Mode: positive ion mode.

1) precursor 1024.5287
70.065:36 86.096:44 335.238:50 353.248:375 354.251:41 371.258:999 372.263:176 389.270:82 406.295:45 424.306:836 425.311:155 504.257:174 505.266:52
Unknown. RT = 218 s

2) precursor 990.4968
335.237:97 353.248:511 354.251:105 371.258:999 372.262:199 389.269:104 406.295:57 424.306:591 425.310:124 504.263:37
Ion formula C48H80NO16S2+; adduct and structure open. Class: Steroids and steroid derivatives. This ion alone may not settle the call. RT = 219 s.
Peaks: m/z 335.237 C24H31O+ | m/z 353.248 C24H33O2+ | m/z 371.258 C24H35O3+ | m/z 389.269 C24H37O4+ | m/z 406.295 C24H40NO4+

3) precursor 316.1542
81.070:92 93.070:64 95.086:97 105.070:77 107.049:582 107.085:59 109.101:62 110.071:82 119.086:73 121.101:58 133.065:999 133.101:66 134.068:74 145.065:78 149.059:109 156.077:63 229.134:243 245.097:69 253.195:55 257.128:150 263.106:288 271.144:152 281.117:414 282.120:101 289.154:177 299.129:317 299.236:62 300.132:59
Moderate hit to Enterolactone, O=C1OCC(Cc2cccc(O)c2)C1Cc1cccc(O)c1; C18H18O4 as [M+NH4]+. The formula is firmer than the structure. Compound class: Furanoid lignans. RT = 220 s.
Peaks: m/z 105.070 C8H9+ | m/z 107.049 C7H7O+ | m/z 133.065 C9H9O+ | m/z 145.065 C10H9O+ | m/z 149.059 C9H9O2+ | m/z 245.097 C18H13O+ (H9NO3 lost) | m/z 263.106 C18H15O2+ (2 H2O + NH3 lost) | m/z 281.117 C18H17O3+ (H2O + NH3 lost) | m/z 299.129 C18H19O4+ (NH3 lost)

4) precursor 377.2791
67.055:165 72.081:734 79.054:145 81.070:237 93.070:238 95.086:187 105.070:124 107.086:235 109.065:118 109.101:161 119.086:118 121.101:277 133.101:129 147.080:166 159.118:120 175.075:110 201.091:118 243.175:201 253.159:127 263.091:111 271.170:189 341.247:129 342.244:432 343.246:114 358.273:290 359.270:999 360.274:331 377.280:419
C22H37N2O3+; most likely C22H36N2O3 as [M+H]+. No structure assigned. RT = 220 s.
Peaks: m/z 67.055 C5H7+ | m/z 72.081 C4H10N+ | m/z 79.054 C6H7+ | m/z 81.070 C6H9+ | m/z 93.070 C7H9+ | m/z 95.086 C7H11+ | m/z 105.070 C8H9+ | m/z 107.086 C8H11+ | m/z 109.065 C7H9O+ | m/z 109.101 C8H13+ | m/z 119.086 C9H11+ | m/z 147.080 C10H11O+ | m/z 159.118 C12H15+ | m/z 175.075 C11H11O2+ | m/z 201.091 C13H13O2+ | m/z 243.175 C17H23O+ | m/z 342.244 C22H32NO2+ (H2O + NH3 lost) | m/z 359.270 C22H35N2O2+ (H2O lost) | m/z 377.280 precursor

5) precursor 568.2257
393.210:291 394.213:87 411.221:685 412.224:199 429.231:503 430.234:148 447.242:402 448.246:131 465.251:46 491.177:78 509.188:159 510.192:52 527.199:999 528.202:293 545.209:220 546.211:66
Unassigned. RT = 222 s

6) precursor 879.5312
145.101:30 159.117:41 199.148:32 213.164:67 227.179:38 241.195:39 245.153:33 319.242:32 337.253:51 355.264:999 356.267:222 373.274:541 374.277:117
No confident match or formula. RT = 222 s

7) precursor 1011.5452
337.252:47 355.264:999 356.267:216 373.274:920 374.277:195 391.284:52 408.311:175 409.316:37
No confident match or formula. RT = 223 s

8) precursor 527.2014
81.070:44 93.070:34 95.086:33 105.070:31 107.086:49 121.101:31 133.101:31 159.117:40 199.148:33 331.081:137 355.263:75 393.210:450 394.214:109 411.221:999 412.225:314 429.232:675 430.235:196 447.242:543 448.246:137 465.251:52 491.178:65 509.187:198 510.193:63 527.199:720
Unassigned. RT = 223 s

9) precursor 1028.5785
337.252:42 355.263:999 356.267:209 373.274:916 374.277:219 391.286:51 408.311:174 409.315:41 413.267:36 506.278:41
Not annotated. RT = 224 s

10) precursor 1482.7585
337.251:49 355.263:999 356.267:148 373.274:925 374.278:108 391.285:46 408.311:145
Unknown. RT = 224 s

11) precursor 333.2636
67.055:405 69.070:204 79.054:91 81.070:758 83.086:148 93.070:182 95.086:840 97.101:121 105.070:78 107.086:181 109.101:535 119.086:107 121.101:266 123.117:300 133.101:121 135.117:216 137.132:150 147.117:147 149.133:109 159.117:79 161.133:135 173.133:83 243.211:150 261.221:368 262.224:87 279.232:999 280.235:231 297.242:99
C18H37O5+; most likely C18H36O5 as [M+H]+. No structure assigned. RT = 225 s.
Structure candidates for C18H36O5 [M+H]+, most likely first: CCCCCC(O)C(O)CC(O)CCCCCCCCC(=O)O (in silico), p=5% | 9,10,13-trihydroxystearic acid, CCCCCC(O)CCC(O)C(O)CCCCCCCC(=O)O, p=4% | 9,12,13-trihydroxyoctadecanoic acid, CCCCCC(O)C(O)CCC(O)CCCCCCCC(=O)O (in silico), p=3% | not listed, p=88%
Peaks: m/z 67.055 C5H7+ | m/z 69.070 C5H9+ | m/z 79.054 C6H7+ | m/z 81.070 C6H9+ | m/z 83.086 C6H11+ | m/z 93.070 C7H9+ | m/z 95.086 C7H11+ | m/z 97.101 C7H13+ | m/z 105.070 C8H9+ | m/z 107.086 C8H11+ | m/z 109.101 C8H13+ | m/z 119.086 C9H11+ | m/z 123.117 C9H15+ | m/z 135.117 C10H15+ | m/z 137.132 C10H17+ | m/z 147.117 C11H15+ | m/z 149.133 C11H17+ | m/z 159.117 C12H15+ | m/z 161.133 C12H17+ | m/z 173.133 C13H17+ | m/z 243.211 C18H27+ (H10O5 lost) | m/z 261.221 C18H29O+ (H8O4 lost) | m/z 279.232 C18H31O2+ (3 H2O lost) | m/z 297.242 C18H33O3+ (2 H2O lost)

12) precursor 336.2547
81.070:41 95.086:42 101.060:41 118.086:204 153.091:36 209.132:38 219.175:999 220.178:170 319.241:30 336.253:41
Ion formula C20H34NO3+; adduct and structure open. RT = 226 s.
Peaks: m/z 81.070 C6H9+ | m/z 95.086 C7H11+ | m/z 101.060 C5H9O2+ | m/z 118.086 C5H12NO2+ | m/z 219.175 C15H23O+ | m/z 336.253 precursor

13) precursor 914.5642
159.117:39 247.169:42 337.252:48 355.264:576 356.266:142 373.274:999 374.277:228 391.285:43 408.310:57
No annotation. RT = 227 s

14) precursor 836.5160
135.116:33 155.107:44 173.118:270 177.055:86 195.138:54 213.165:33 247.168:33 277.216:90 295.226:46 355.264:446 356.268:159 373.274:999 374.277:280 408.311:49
Not annotated. RT = 230 s

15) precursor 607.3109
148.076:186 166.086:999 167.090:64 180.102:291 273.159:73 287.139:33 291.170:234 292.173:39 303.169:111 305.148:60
Ion formula C33H43N4O7+; adduct and structure open. Class: Tetrapyrroles and derivatives. RT = 230 s.
Peaks: m/z 148.076 C9H10NO+ | m/z 166.086 C9H12NO2+ | m/z 180.102 C10H14NO2+ | m/z 273.159 C16H21N2O2+ | m/z 291.170 C16H23N2O3+ | m/z 303.169 C17H23N2O3+ | m/z 305.148 C16H21N2O4+

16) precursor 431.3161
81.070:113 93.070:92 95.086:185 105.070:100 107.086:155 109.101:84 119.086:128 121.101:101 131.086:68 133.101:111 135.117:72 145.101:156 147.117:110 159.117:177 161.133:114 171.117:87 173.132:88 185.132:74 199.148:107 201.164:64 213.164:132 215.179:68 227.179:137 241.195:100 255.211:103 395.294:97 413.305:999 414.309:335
Ion formula C27H43O4+; adduct and structure open. Class: Steroids and steroid derivatives. RT = 231 s.
Peaks: m/z 81.070 C6H9+ | m/z 93.070 C7H9+ | m/z 95.086 C7H11+ | m/z 105.070 C8H9+ | m/z 107.086 C8H11+ | m/z 109.101 C8H13+ | m/z 119.086 C9H11+ | m/z 131.086 C10H11+ | m/z 135.117 C10H15+ | m/z 145.101 C11H13+ | m/z 147.117 C11H15+ | m/z 159.117 C12H15+ | m/z 161.133 C12H17+ | m/z 171.117 C13H15+ | m/z 173.132 C13H17+ | m/z 185.132 C14H17+ | m/z 199.148 C15H19+ | m/z 201.164 C15H21+ | m/z 213.164 C16H21+ | m/z 215.179 C16H23+ | m/z 227.179 C17H23+ | m/z 241.195 C18H25+ | m/z 255.211 C19H27+ | m/z 395.294 C27H39O2+ (2 H2O lost) | m/z 413.305 C27H41O3+ (H2O lost)

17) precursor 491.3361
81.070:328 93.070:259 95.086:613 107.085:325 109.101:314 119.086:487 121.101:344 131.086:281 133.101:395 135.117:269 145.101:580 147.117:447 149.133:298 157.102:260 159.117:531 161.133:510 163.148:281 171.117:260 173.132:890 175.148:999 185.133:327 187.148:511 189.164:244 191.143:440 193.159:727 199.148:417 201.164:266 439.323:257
Ion formula C29H47O6+; adduct and structure open. This ion alone may not settle the call. RT = 232 s.
Peaks: m/z 81.070 C6H9+ | m/z 93.070 C7H9+ | m/z 95.086 C7H11+ | m/z 107.085 C8H11+ | m/z 109.101 C8H13+ | m/z 119.086 C9H11+ | m/z 131.086 C10H11+ | m/z 135.117 C10H15+ | m/z 145.101 C11H13+ | m/z 147.117 C11H15+ | m/z 149.133 C11H17+ | m/z 157.102 C12H13+ | m/z 159.117 C12H15+ | m/z 161.133 C12H17+ | m/z 163.148 C12H19+ | m/z 171.117 C13H15+ | m/z 173.132 C13H17+ | m/z 175.148 C13H19+ | m/z 185.133 C14H17+ | m/z 187.148 C14H19+ | m/z 189.164 C14H21+ | m/z 191.143 C13H19O+ | m/z 193.159 C13H21O+ | m/z 199.148 C15H19+ | m/z 201.164 C15H21+

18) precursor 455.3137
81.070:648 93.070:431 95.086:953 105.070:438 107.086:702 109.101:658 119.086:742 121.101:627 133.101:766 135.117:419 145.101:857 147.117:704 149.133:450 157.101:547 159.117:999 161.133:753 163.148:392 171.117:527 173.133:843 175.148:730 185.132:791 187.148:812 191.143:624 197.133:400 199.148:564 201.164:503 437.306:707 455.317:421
Level 3: related to the [M+H-H2O]+ ion of Asiatic Acid, CC1CCC2(C(=O)O)CCC3(C)C(=CCC4C5(C)CC(O)C(O)C(C)(CO)C5CCC43C)C2C1C, with -CH4 (-16.0313 Da). 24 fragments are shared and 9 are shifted. That gives C29H43O4+. The scaffold is a hypothesis. RT = 232 s.
Peaks: m/z 81.070 C6H9+ | m/z 93.070 C7H9+ | m/z 95.086 C7H11+ | m/z 105.070 C8H9+ | m/z 107.086 C8H11+ | m/z 109.101 C8H13+ | m/z 119.086 C9H11+ | m/z 135.117 C10H15+ | m/z 145.101 C11H13+ | m/z 147.117 C11H15+ | m/z 149.133 C11H17+ | m/z 157.101 C12H13+ | m/z 159.117 C12H15+ | m/z 161.133 C12H17+ | m/z 163.148 C12H19+ | m/z 171.117 C13H15+ | m/z 173.133 C13H17+ | m/z 175.148 C13H19+ | m/z 185.132 C14H17+ | m/z 187.148 C14H19+ | m/z 191.143 C13H19O+ | m/z 197.133 C15H17+ | m/z 199.148 C15H19+ | m/z 201.164 C15H21+ | m/z 437.306 C29H41O3+ (H2O lost) | m/z 455.317 precursor

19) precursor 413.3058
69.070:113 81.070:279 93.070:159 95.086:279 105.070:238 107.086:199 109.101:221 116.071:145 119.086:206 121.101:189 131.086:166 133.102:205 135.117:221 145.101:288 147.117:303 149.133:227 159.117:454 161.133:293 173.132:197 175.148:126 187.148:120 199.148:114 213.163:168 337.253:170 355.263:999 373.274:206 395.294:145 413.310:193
Ion formula C27H41O3+; adduct and structure open. Class: Steroids and steroid derivatives. RT = 233 s.
Peaks: m/z 69.070 C5H9+ | m/z 81.070 C6H9+ | m/z 93.070 C7H9+ | m/z 95.086 C7H11+ | m/z 105.070 C8H9+ | m/z 107.086 C8H11+ | m/z 109.101 C8H13+ | m/z 119.086 C9H11+ | m/z 131.086 C10H11+ | m/z 135.117 C10H15+ | m/z 145.101 C11H13+ | m/z 147.117 C11H15+ | m/z 149.133 C11H17+ | m/z 159.117 C12H15+ | m/z 161.133 C12H17+ | m/z 173.132 C13H17+ | m/z 175.148 C13H19+ | m/z 187.148 C14H19+ | m/z 199.148 C15H19+ | m/z 213.163 C16H21+ | m/z 337.253 C24H33O+ (C3H8O2 lost) | m/z 355.263 C24H35O2+ (C3H6O lost) | m/z 373.274 C24H37O3+ (C3H4 lost) | m/z 395.294 C27H39O2+ (H2O lost) | m/z 413.310 precursor

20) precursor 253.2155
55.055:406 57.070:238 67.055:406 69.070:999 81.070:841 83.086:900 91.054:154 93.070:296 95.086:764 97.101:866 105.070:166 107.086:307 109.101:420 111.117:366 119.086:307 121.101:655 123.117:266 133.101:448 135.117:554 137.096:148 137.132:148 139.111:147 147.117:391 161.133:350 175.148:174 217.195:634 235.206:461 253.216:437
Ion formula C16H29O2+; adduct and structure open. Class: Fatty Acyls. RT = 236 s.
Peaks: m/z 55.055 C4H7+ | m/z 57.070 C4H9+ | m/z 67.055 C5H7+ | m/z 69.070 C5H9+ | m/z 81.070 C6H9+ | m/z 83.086 C6H11+ | m/z 91.054 C7H7+ | m/z 93.070 C7H9+ | m/z 95.086 C7H11+ | m/z 97.101 C7H13+ | m/z 105.070 C8H9+ | m/z 107.086 C8H11+ | m/z 109.101 C8H13+ | m/z 111.117 C8H15+ | m/z 119.086 C9H11+ | m/z 123.117 C9H15+ | m/z 135.117 C10H15+ | m/z 137.096 C9H13O+ | m/z 137.132 C10H17+ | m/z 139.111 C9H15O+ | m/z 175.148 C13H19+ (C3H10O2 lost) | m/z 217.195 C16H25+ (2 H2O lost) | m/z 235.206 C16H27O+ (H2O lost) | m/z 253.216 precursor

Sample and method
Organism: Mus musculus
Instrument: Q Exactive
Study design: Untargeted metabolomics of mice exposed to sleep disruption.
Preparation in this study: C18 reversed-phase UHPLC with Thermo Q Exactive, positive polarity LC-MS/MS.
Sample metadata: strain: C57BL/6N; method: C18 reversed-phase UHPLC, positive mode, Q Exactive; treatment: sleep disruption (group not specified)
Dataset: ONR MouseStudy
Accession: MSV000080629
